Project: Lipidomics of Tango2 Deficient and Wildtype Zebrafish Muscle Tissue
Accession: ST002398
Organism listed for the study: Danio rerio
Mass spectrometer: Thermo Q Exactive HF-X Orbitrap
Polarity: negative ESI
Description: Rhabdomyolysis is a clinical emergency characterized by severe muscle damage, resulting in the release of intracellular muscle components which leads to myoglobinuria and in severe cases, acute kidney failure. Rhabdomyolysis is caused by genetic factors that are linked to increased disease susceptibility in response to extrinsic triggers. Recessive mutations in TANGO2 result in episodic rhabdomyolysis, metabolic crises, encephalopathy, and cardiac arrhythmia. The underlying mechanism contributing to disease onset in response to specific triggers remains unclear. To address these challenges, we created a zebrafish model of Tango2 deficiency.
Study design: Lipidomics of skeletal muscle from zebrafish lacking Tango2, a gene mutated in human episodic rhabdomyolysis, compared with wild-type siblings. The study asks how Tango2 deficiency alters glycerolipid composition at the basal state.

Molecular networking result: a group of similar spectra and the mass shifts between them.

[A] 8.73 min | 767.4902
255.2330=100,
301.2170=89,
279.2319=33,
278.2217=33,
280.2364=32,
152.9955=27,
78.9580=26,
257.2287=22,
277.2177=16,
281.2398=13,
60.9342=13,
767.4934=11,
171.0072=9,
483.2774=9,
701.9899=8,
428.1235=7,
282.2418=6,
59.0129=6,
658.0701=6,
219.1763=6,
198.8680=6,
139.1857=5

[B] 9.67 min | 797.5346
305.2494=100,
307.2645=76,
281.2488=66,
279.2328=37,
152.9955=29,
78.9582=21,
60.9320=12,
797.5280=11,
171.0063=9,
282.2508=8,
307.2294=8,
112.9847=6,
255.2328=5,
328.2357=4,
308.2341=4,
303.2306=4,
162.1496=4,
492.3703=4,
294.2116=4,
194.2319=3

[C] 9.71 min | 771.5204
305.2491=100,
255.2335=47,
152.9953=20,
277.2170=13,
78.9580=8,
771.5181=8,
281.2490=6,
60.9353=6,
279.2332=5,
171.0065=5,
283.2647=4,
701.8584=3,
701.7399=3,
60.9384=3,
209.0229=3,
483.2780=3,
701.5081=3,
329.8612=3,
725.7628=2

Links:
B vs C: delta m/z 26.0142, +C2H2
C vs A: delta m/z 4.0302, +H4

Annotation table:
B: Level 3: PG 38:4 | C44H79O10P | [M-H]-.
C: phosphatidylglycerol (or its isomer BMP); PG 16:0_20:3; C42H77O10P; [M-H]-.
A: Level 3: PG 16:0_20:5 | C42H73O10P | [M-H]-.
